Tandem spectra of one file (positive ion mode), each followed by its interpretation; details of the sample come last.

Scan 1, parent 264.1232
84.0445 : 11 [C4H6NO+ loss of C10H12O3] / 98.0602 : 10 [C5H8NO+ loss of C9H10O3] / 101.0706 : 8 / 109.0650 : 9 [C7H9O+ loss of C7H9NO3] / 110.0602 : 11 [C6H8NO+ loss of C8H10O3] / 111.0446 : 11 [C6H7O2+ loss of C8H11NO2] / 124.0760 : 11 [C7H10NO+ loss of C7H8O3] / 126.0553 : 14 [C6H8NO2+ loss of C8H10O2] / 134.0811 : 12 [C5H12NO3+ loss of C9H6O] / 137.0600 : 12 [C8H9O2+ loss of C6H9NO2] / 144.0657 : 197 [C6H10NO3+ loss of C8H8O] / 148.0160 : 9 / 151.0758 : 10 [C9H11O2+ loss of C5H7NO2] / 158.0605 : 31 [C10H8NO+ loss of C4H10O3] / 160.1121 : 8 [C11H14N+ loss of C3H4O4] / 174.0904 : 8 / 190.0715 : 18 / 190.0866 : 11 [C11H12NO2+ loss of C3H6O2] / 196.0604 : 9 [C9H10NO4+ loss of C5H8] / 200.1073 : 14 [C13H14NO+ loss of CH2O2 + H2O] / 204.1022 : 22 [C12H14NO2+ loss of C2H4O2] / 205.0973 : 12 / 211.0968 : 8 [C11H15O4+ loss of C3H3N] / 218.0816 : 12 [C12H12NO3+ loss of C2H6O] / 218.1172 : 35 [C13H16NO2+ loss of CH2O2] / 218.1535 : 9 / 219.1122 : 12 / 220.1326 : 9 [C13H18NO2+ loss of CO2] / 229.1060 : 9 / 232.0970 : 15 [C13H14NO3+ loss of CH4O] / 236.0907 : 12 / 246.0750 : 11 / 246.1114 : 55 / 246.1503 : 17 / 247.1146 : 9 / 264.1240 : 999 [precursor]
Result: The ion is C14H18NO4+. Estimated probability 1.00. Observed at 1.1 min.

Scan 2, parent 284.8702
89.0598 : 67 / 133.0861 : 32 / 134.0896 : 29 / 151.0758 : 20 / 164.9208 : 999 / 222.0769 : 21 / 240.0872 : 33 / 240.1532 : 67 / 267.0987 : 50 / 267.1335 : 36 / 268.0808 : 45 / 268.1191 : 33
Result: Not annotated. Observed at 0.8 min.

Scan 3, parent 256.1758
89.0599 : 999 [C4H9O2+ (piece *CCOCCO)] / 97.0287 : 40 [C5H5O2+ loss of C5H21NO4] / 115.0564 : 26 / 133.0862 : 703 [C6H13O3+ (piece *CCOCCOCCO)] / 151.0968 : 59 [C6H15O4+ (piece *OCCOCCOCCO)] / 177.1124 : 95 [C8H17O4+ (piece *CCOCCOCCOCCO)] / 195.1231 : 42 [C8H19O5+ (piece *OCCOCCOCCOCCO)] / 239.1493 : 810 [C10H23O6+ loss of NH3]
Result: pentaethylene glycol, OCCOCCOCCOCCOCCO; C10H22O6, [M+NH4]+. No standard was run. Likely class: Organooxygen compounds. Estimated probability 0.91. Observed at 0.8 min.
Structure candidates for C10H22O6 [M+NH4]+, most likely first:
  pentaethylene glycol, OCCOCCOCCOCCOCCO, p=0.91
  other, p=0.09

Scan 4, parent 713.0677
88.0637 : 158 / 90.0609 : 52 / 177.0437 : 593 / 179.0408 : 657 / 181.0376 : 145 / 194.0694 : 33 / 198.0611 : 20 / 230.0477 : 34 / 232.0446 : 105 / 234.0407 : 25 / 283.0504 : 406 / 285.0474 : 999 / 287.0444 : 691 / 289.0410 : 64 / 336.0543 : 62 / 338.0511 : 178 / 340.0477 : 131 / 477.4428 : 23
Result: Unknown. Observed at 0.8 min.

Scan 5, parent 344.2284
87.0443 : 43 [C4H7O2+] / 89.0599 : 999 [C4H9O2+] / 115.0562 : 100 / 133.0860 : 724 [C6H13O3+] / 159.0820 : 40 / 177.1123 : 170 [C8H17O4+ loss of C6H17NO4] / 203.1084 : 72 / 221.1387 : 27 / 239.1496 : 37 / 283.1756 : 34 / 291.0870 : 21 / 309.0987 : 36 / 327.1114 : 24 / 327.2017 : 370 [C14H31O8+ loss of NH3]
Result: [M+NH4]+ of C14H30O8: heptaethylene glycol, OCCOCCOCCOCCOCCOCCOCCO, or an isomer much like it. Likely class: Organooxygen compounds. Estimated probability 0.97. Observed at 0.7 min.
Structure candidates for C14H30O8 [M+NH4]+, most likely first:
  heptaethylene glycol, OCCOCCOCCOCCOCCOCCOCCO, p=0.47
  other, p=0.53

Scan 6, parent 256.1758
89.0598 : 999 [C4H9O2+ (piece *CCOCCO)] / 133.0860 : 735 [C6H13O3+ (piece *CCOCCOCCO)] / 151.0966 : 67 [C6H15O4+ (piece *OCCOCCOCCO)] / 177.1122 : 96 [C8H17O4+ (piece *CCOCCOCCOCCO)] / 195.1228 : 51 [C8H19O5+ (piece *OCCOCCOCCOCCO)] / 239.1490 : 815 [C10H23O6+ loss of NH3]
Result: pentaethylene glycol, OCCOCCOCCOCCOCCO; C10H22O6, [M+NH4]+. No standard was run. Likely class: Organooxygen compounds. Estimated probability 0.91. Observed at 0.7 min.
Structure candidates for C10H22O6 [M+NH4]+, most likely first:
  pentaethylene glycol, OCCOCCOCCOCCOCCO, p=0.91
  other, p=0.09

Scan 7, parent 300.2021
85.0286 : 23 / 87.0443 : 23 / 89.0599 : 999 [C4H9O2+ (piece *CCOCCO)] / 97.0286 : 23 / 115.0563 : 67 / 127.0392 : 32 / 133.0862 : 656 [C6H13O3+ (piece *CCOCCOCCO)] / 159.0823 : 73 / 177.1125 : 178 / 195.1235 : 41 [C8H19O5+ (piece *OCCOCCOCCOCCO)] / 229.0702 : 25 / 239.1497 : 46 [C10H23O6+ (piece *OCCOCCOCCOCCOCCO)] / 247.1354 : 20 / 283.1758 : 599 [C12H27O7+ loss of NH3]
Result: Hexaethylene glycol, OCCOCCOCCOCCOCCOCCO; C12H26O7, [M+NH4]+. No standard was run. Likely class: Organooxygen compounds. Estimated probability 0.94. Observed at 0.8 min.
Structure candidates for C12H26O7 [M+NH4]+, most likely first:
  Hexaethylene glycol, OCCOCCOCCOCCOCCOCCO, p=0.94
  other, p=0.06

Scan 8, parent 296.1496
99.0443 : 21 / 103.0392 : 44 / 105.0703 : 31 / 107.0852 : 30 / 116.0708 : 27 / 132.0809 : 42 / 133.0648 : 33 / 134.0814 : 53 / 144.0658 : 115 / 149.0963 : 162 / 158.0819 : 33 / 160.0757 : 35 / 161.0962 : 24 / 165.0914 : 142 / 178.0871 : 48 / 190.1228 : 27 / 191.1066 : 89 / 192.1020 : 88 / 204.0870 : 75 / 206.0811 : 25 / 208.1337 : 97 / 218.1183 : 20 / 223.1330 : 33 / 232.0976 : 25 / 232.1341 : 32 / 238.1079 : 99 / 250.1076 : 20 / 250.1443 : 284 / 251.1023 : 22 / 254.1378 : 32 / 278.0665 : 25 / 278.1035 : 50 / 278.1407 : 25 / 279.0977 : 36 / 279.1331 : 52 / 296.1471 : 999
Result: No annotation. Observed at 0.8 min.

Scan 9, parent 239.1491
89.0599 : 999 [C4H9O2+ loss of C6H14O4] / 133.0861 : 454 [C6H13O3+ loss of C4H10O3] / 151.0970 : 32 / 159.0655 : 38 / 177.1130 : 36 / 221.0933 : 40
Result: The ion is C10H23O6+. Likely class: Organooxygen compounds. Estimated probability 1.00. Observed at 1.0 min.

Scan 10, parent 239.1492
89.0599 : 999 [C4H9O2+ loss of C6H14O4] / 133.0861 : 443 [C6H13O3+ loss of C4H10O3] / 151.0968 : 32 / 177.1128 : 32 / 195.1240 : 23 / 221.0936 : 28 / 239.1462 : 138
Result: The ion is C10H23O6+. Likely class: Organooxygen compounds. Estimated probability 1.00. Observed at 0.9 min.

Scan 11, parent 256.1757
89.0599 : 999 [C4H9O2+ (piece *CCOCCO)] / 133.0861 : 705 [C6H13O3+ (piece *CCOCCOCCO)] / 151.0967 : 65 [C6H15O4+ (piece *OCCOCCOCCO)] / 177.1125 : 94 [C8H17O4+ (piece *CCOCCOCCOCCO)] / 195.1232 : 50 [C8H19O5+ (piece *OCCOCCOCCOCCO)] / 239.1493 : 824 [C10H23O6+ loss of NH3]
Result: pentaethylene glycol, OCCOCCOCCOCCOCCO; C10H22O6, [M+NH4]+. No standard was run. Likely class: Organooxygen compounds. Estimated probability 0.91. Observed at 1.0 min.
Structure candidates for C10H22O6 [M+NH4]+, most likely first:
  pentaethylene glycol, OCCOCCOCCOCCOCCO, p=0.91
  other, p=0.09

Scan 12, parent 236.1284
86.0603 : 6 [C4H8NO+ loss of C9H10O2] / 94.0650 : 7 [C6H8N+ loss of C7H10O3] / 95.0494 : 6 [C6H7O+ loss of C7H11NO2] / 97.0284 : 7 [C5H5O2+ loss of C8H13NO] / 98.0600 : 6 [C5H8NO+ loss of C8H10O2] / 99.0438 : 9 [C5H7O2+ loss of C8H11NO] / 102.0547 : 7 [C4H8NO2+ loss of C9H10O] / 110.0599 : 6 [C6H8NO+ loss of C7H10O2] / 111.0438 : 10 [C6H7O2+ loss of C7H11NO] / 126.0547 : 12 [C6H8NO2+ loss of C7H10O] / 127.0389 : 8 [C6H7O3+ loss of C7H11N] / 138.0555 : 6 [C7H8NO2+ loss of C6H10O] / 140.0705 : 7 [C7H10NO2+ loss of C6H8O] / 141.0547 : 10 [C7H9O3+ loss of C6H9N] / 148.0756 : 10 [C9H10NO+ loss of C4H8O2] / 158.0813 : 7 [C7H12NO3+ loss of C6H6] / 162.0913 : 13 [C10H12NO+ loss of C3H6O2] / 164.0702 : 6 [C9H10NO2+ loss of C4H8O] / 168.0655 : 9 [C8H10NO3+ loss of C5H8] / 172.1122 : 6 [C12H14N+ loss of CH2O2 + H2O] / 176.0697 : 7 / 176.1068 : 56 [C11H14NO+ loss of C2H4O2] / 178.0876 : 7 / 190.0864 : 18 [C11H12NO2+ loss of C2H6O] / 190.1229 : 15 [C12H16NO+ loss of CH2O2] / 192.1020 : 16 [C11H14NO2+ loss of C2H4O] / 200.1071 : 9 [C13H14NO+ loss of 2 H2O] / 201.0753 : 7 / 204.1035 : 8 / 204.1225 : 7 / 208.0970 : 8 [C11H14NO3+ loss of C2H4] / 218.0805 : 31 / 218.0997 : 7 / 218.1182 : 50 [C13H16NO2+ loss of H2O] / 218.1544 : 15 / 236.1280 : 999 [precursor]
Result: The ion is C13H18NO3+. Estimated probability 1.00. Observed at 1.0 min.

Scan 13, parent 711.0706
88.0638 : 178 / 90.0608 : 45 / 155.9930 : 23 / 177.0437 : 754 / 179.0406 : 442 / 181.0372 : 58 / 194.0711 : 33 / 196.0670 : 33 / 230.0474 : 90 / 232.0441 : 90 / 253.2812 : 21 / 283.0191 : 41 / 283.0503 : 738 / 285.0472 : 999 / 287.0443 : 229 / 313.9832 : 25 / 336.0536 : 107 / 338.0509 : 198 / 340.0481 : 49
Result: Unknown. Observed at 0.8 min.

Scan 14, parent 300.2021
89.0598 : 999 [C4H9O2+ (piece *CCOCCO)] / 115.0562 : 27 / 133.0860 : 630 [C6H13O3+ (piece *CCOCCOCCO)] / 159.0824 : 31 / 177.1122 : 175 / 195.1228 : 40 / 239.1491 : 38 / 283.1753 : 501 [C12H27O7+ loss of NH3]
Result: Hexaethylene glycol, OCCOCCOCCOCCOCCOCCO; C12H26O7, [M+NH4]+. No standard was run. Likely class: Organooxygen compounds. Estimated probability 0.95. Observed at 0.7 min.
Structure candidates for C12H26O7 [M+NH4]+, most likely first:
  Hexaethylene glycol, OCCOCCOCCOCCOCCOCCO, p=0.95
  other, p=0.05

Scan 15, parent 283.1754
87.0442 : 24 [C4H7O2+ loss of C8H20O5] / 89.0598 : 999 [C4H9O2+ (piece *CCOCCO)] / 133.0860 : 476 [C6H13O3+ (piece *CCOCCOCCO)] / 164.9207 : 73 / 177.1124 : 78 [C8H17O4+ (piece *CCOCCOCCOCCO)] / 195.1236 : 22 [C8H19O5+ (piece *OCCOCCOCCOCCO)] / 239.1500 : 22 [C10H23O6+ loss of C2H4O] / 265.1202 : 32 / 266.1011 : 21 / 283.1721 : 205 [precursor]
Result: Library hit: Hexaethylene glycol; C12H26O7; [M+H]+; OCCOCCOCCOCCOCCOCCO. Belongs to Organic oxygen compounds / Organooxygen compounds. Co-elutes with scan 14, which gives this ion as a fragment: possibly formed in the source. Observed at 0.7 min.

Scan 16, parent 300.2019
87.0443 : 25 / 89.0599 : 999 [C4H9O2+ (piece *CCOCCO)] / 133.0861 : 584 [C6H13O3+ (piece *CCOCCOCCO)] / 177.1124 : 164 / 195.1228 : 40 / 239.1493 : 38 / 283.1755 : 499 [C12H27O7+ loss of NH3]
Result: Hexaethylene glycol, OCCOCCOCCOCCOCCOCCO; C12H26O7, [M+NH4]+. No standard was run. Likely class: Organooxygen compounds. Estimated probability 0.95. Observed at 1.0 min.
Structure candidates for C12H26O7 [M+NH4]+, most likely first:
  Hexaethylene glycol, OCCOCCOCCOCCOCCOCCO, p=0.95
  other, p=0.05

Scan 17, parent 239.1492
89.0599 : 999 [C4H9O2+ loss of C6H14O4] / 133.0861 : 442 [C6H13O3+ loss of C4H10O3] / 151.0966 : 34 / 177.1126 : 38 / 195.1241 : 25 / 239.1472 : 112 [precursor]
Result: The ion is C10H23O6+. Likely class: Organooxygen compounds. Possibly formed in the source. Estimated probability 1.00. Observed at 0.8 min.

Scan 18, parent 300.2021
87.0443 : 30 / 89.0599 : 999 [C4H9O2+ (piece *CCOCCO)] / 133.0861 : 631 [C6H13O3+ (piece *CCOCCOCCO)] / 177.1124 : 161 / 195.1230 : 32 / 239.1491 : 35 / 283.1756 : 512 [C12H27O7+ loss of NH3]
Result: Hexaethylene glycol, OCCOCCOCCOCCOCCOCCO; C12H26O7, [M+NH4]+. No standard was run. Likely class: Organooxygen compounds. Estimated probability 0.95. Observed at 0.9 min.
Structure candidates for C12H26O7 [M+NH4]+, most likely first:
  Hexaethylene glycol, OCCOCCOCCOCCOCCOCCO, p=0.95
  other, p=0.05

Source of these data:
Source given for the study: Ocean Environmental Samples
Instrument: Q Exactive
Method: Q Exactive LC-MS
Study: 220420 PlumesBlooms EnvMetabOrbi
Tags: Ocean
